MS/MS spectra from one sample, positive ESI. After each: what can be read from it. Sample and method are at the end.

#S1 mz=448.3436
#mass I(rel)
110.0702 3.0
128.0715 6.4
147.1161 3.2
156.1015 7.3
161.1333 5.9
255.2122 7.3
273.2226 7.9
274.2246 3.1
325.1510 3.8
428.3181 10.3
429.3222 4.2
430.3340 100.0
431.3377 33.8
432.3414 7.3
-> Composition C27H46NO4+; not identified further. It comes off at 5.7 min.
Assigned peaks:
- 430.3340 C27H44NO3+ (H2O lost)
- 273.2226 C19H29O+
- 255.2122 C19H27+
- 161.1333 C12H17+
- 156.1015 C8H14NO2+
- 128.0715 C6H10NO2+

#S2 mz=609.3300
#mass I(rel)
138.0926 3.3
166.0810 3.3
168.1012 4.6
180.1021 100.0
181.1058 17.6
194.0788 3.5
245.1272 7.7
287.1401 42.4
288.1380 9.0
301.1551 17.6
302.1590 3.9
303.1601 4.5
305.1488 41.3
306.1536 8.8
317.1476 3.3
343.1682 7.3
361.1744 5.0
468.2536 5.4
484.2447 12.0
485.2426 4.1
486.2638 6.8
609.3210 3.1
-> C33H45N4O7+; most likely C33H44N4O7 as [M+H]+. No structure assigned. Class: Tetrapyrroles and derivatives. It comes off at 6.6 min.
Assigned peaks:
- 301.1551 C17H21N2O3+
- 288.1380 C20H18NO+
- 180.1021 C10H14NO2+
- 168.1012 C9H14NO2+

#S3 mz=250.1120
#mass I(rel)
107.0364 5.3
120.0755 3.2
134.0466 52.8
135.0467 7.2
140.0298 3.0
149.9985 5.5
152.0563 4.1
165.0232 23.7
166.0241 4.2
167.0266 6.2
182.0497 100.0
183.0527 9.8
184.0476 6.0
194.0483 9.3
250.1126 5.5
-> C11H16N5S+; most likely C11H15N5S as [M+H]+. No structure assigned. It comes off at 5.8 min.
Assigned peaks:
- 250.1126 C11H16N5S+ precursor
- 194.0483 C7H8N5S+ (C4H8 lost)
- 182.0497 C6H8N5S+ (C5H8 lost)
- 165.0232 C6H5N4S+ (C5H11N lost)
- 134.0466 C5H4N5+
- 107.0364 C4H3N4+
Possible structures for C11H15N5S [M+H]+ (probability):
- N-(3-methylbut-2-enyl)-2-methylsulfanyl-7H-purin-6-amine, CSc1nc(NCC=C(C)C)c2[nH]cnc2n1: 0.34
- none of these: 0.66

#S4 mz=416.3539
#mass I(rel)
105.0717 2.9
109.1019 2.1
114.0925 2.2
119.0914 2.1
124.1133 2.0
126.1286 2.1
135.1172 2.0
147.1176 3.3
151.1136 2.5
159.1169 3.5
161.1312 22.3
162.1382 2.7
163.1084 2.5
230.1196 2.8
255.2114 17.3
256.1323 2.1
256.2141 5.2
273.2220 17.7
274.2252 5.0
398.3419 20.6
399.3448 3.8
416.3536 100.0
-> C27H45NO2, [M+H]+: Tomatidine or an isomer (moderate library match). CC1CCC2(NC1)OC1CC3C4CCC5CC(O)CCC5(C)C4CCC3(C)C1C2C. It comes off at 6.7 min.
Assigned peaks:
- 416.3536 C27H46NO2+ precursor
- 398.3419 C27H44NO+ (H2O lost)
- 273.2220 C19H29O+
- 255.2114 C19H27+
- 161.1312 C12H17+
- 159.1169 C12H15+
- 147.1176 C11H15+
- 135.1172 C10H15+
- 126.1286 C8H16N+
- 124.1133 C8H14N+
- 114.0925 C6H12NO+

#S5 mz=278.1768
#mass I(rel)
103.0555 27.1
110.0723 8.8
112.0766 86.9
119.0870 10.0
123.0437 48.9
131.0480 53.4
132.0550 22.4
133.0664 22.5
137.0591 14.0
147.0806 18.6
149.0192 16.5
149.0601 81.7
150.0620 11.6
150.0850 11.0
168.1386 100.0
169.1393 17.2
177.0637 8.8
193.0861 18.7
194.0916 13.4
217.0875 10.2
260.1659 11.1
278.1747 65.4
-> C16H24NO3+; most likely C16H23NO3 as [M+H]+. No structure assigned. It comes off at 5.7 min.
Assigned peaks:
- 278.1747 C16H24NO3+ precursor
- 260.1659 C16H22NO2+ (H2O lost)
- 193.0861 C11H13O3+ (C5H11N lost)
- 168.1386 C10H18NO+
- 149.0601 C9H9O2+
- 147.0806 C10H11O+
- 137.0591 C8H9O2+
- 133.0664 C9H9O+
- 131.0480 C9H7O+
- 123.0437 C7H7O2+
- 119.0870 C9H11+
- 112.0766 C6H10NO+
- 103.0555 C8H7+
Possible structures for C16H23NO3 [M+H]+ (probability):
- O=C(CCCCc1ccc(O)c(O)c1)N1CCCCC1: 0.44
- none of these: 0.56

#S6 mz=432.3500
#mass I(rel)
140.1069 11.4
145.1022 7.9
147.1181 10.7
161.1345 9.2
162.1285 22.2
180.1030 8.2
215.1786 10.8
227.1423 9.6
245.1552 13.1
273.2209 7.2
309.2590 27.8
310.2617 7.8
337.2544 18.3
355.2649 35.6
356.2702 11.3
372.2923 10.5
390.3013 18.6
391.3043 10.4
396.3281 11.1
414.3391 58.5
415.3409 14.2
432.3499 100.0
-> C27H46NO3+; most likely C27H45NO3 as [M+H]+. No structure assigned. It comes off at 6.0 min.
Assigned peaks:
- 432.3499 C27H46NO3+ precursor
- 414.3391 C27H44NO2+ (H2O lost)
- 396.3281 C27H42NO+ (2 H2O lost)
- 390.3013 C24H40NO3+ (C3H6 lost)
- 372.2923 C24H38NO2+ (C3H8O lost)
- 355.2649 C24H35O2+ (C3H11NO lost)
- 337.2544 C24H33O+ (C3H13NO2 lost)
- 273.2209 C19H29O+
- 245.1552 C16H21O2+
- 227.1423 C16H19O+
- 215.1786 C16H23+
- 180.1030 C10H14NO2+
- 162.1285 C11H16N+
- 147.1181 C11H15+
- 145.1022 C11H13+
- 140.1069 C8H14NO+
Possible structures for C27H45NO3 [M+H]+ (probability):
- CC(C)NC(=O)CCC(C)C1CCC2C3CCC4CC(O)CCC4(C)C3CC(=O)C12C: 0.43
- CC(C)NC1CC2C3CCC(C(C)CCC(=O)O)C3(C)CCC2C2(C)CCC(=O)CC12: 0.06
- CC(C)NC1CCC2(C)C(CC(=O)C3C2CCC2(C)C(C(C)CCC(=O)O)CCC32)C1: 0.05
- none of these: 0.46

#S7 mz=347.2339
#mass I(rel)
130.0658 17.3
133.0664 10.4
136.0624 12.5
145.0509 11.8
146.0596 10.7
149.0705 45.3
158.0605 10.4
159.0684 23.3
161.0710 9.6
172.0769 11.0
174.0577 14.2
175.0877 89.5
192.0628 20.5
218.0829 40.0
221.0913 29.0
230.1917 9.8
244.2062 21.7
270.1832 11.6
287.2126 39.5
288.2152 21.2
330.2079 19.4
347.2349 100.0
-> C20H31N2O3+; most likely C20H30N2O3 as [M+H]+. No structure assigned. It comes off at 7.1 min.
Assigned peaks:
- 347.2349 C20H31N2O3+ precursor
- 330.2079 C20H28NO3+ (NH3 lost)
- 287.2126 C18H27N2O+ (C2H4O2 lost)
- 270.1832 C18H24NO+ (C2H7NO2 lost)
- 244.2062 C17H26N+
- 230.1917 C16H24N+
- 221.0913 C11H13N2O3+
- 218.0829 C12H12NO3+
- 175.0877 C10H11N2O+
- 172.0769 C11H10NO+
- 161.0710 C9H9N2O+
- 158.0605 C10H8NO+
- 149.0705 C8H9N2O+
- 146.0596 C9H8NO+
- 133.0664 C9H9O+
- 130.0658 C9H8N+

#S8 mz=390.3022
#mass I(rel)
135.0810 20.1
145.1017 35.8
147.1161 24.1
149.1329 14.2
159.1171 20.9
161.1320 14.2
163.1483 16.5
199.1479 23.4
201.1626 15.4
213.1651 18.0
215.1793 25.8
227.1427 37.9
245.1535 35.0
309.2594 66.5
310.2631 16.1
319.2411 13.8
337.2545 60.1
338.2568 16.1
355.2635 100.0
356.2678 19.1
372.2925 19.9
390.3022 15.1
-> Composition C24H40NO3+; not identified further. It comes off at 5.9 min.
Assigned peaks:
- 390.3022 C24H40NO3+ precursor
- 372.2925 C24H38NO2+ (H2O lost)
- 355.2635 C24H35O2+ (H2O + NH3 lost)
- 337.2545 C24H33O+ (2 H2O + NH3 lost)
- 319.2411 C24H31+ (H9NO3 lost)
- 309.2594 C23H33+ (CH7NO3 lost)
- 245.1535 C16H21O2+
- 215.1793 C16H23+
- 213.1651 C16H21+
- 201.1626 C15H21+
- 199.1479 C15H19+
- 163.1483 C12H19+
- 161.1320 C12H17+
- 159.1171 C12H15+
- 149.1329 C11H17+
- 147.1161 C11H15+
- 145.1017 C11H13+
- 135.0810 C9H11O+

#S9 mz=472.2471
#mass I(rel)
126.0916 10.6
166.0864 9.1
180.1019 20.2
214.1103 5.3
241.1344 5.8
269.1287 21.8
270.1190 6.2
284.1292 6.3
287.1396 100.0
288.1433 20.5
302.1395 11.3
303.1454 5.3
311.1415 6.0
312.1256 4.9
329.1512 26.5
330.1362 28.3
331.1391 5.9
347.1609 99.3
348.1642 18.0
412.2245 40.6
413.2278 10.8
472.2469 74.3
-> C25H34N3O6+; most likely C25H33N3O6 as [M+H]+. No structure assigned. It comes off at 5.8 min.
Assigned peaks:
- 472.2469 C25H34N3O6+ precursor
- 412.2245 C23H30N3O4+ (C2H4O2 lost)
- 330.1362 C18H20NO5+
- 312.1256 C18H18NO4+
- 302.1395 C17H20NO4+
- 287.1396 C16H19N2O3+
- 284.1292 C17H18NO3+
- 269.1287 C16H17N2O2+
- 241.1344 C15H17N2O+
- 180.1019 C10H14NO2+
- 166.0864 C9H12NO2+
- 126.0916 C7H12NO+

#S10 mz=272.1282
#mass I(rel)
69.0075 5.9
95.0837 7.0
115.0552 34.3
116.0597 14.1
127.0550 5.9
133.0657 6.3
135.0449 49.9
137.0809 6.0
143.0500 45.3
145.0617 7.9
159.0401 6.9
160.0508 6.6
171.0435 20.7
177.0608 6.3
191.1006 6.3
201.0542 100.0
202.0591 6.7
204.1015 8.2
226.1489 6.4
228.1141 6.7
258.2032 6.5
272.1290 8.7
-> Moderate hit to Piperyline, O=C(C=CC=Cc1ccc2c(c1)OCO2)N1CCCC1; C16H17NO3 as [M+H]+. The formula is firmer than the structure. It comes off at 6.9 min.
Assigned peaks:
- 272.1290 C16H18NO3+ precursor
- 201.0542 C12H9O3+ (C4H9N lost)
- 171.0435 C11H7O2+
- 143.0500 C10H7O+
- 135.0449 C8H7O2+
- 115.0552 C9H7+

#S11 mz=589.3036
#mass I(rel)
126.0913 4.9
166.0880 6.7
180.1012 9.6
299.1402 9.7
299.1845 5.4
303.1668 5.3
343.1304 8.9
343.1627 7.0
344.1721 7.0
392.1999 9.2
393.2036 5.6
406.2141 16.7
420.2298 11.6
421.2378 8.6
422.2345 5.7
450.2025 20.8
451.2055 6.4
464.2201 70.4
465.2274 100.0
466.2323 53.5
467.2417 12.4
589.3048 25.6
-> C33H41N4O6+; most likely C33H40N4O6 as [M+H]+. No structure assigned. It comes off at 6.0 min.
Assigned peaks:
- 589.3048 C33H41N4O6+ precursor
- 466.2323 C26H32N3O5+
- 465.2274 C28H33O6+
- 422.2345 C26H32NO4+
- 303.1668 C12H23N4O5+
- 180.1012 C10H14NO2+
- 166.0880 C9H12NO2+
- 126.0913 C7H12NO+
Possible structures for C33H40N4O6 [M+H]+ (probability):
- CCC1=C(C)C(=CC2=NC(=Cc3[nH]c(CC4NC(=O)C(C)=C4CC)c(C)c3CCC(=O)O)C(CCC(=O)O)=C2C)NC1=O (in silico): 0.14
- none of these: 0.86

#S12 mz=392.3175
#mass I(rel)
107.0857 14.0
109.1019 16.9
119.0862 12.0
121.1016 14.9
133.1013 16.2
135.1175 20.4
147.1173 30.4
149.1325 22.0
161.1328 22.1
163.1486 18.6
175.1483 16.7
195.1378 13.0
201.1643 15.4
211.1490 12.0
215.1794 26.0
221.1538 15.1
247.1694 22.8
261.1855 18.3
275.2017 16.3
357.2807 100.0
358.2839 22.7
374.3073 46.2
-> Composition C24H42NO3+; not identified further. It comes off at 6.5 min.
Assigned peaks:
- 374.3073 C24H40NO2+ (H2O lost)
- 357.2807 C24H37O2+ (H2O + NH3 lost)
- 275.2017 C18H27O2+
- 261.1855 C17H25O2+
- 247.1694 C16H23O2+
- 221.1538 C14H21O2+
- 215.1794 C16H23+
- 211.1490 C16H19+
- 201.1643 C15H21+
- 195.1378 C12H19O2+
- 175.1483 C13H19+
- 163.1486 C12H19+
- 161.1328 C12H17+
- 149.1325 C11H17+
- 147.1173 C11H15+
- 135.1175 C10H15+
- 133.1013 C10H13+
- 121.1016 C9H13+
- 119.0862 C9H11+
- 109.1019 C8H13+
- 107.0857 C8H11+

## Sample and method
The study covers: Homo sapiens, Rattus norvegicus
Mass spectrometer: maXis
Preparation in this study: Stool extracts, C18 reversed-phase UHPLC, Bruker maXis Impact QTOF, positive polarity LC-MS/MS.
Sample: material: stool; method: C18 RP-UHPLC, positive mode, Bruker maXis Impact
Project: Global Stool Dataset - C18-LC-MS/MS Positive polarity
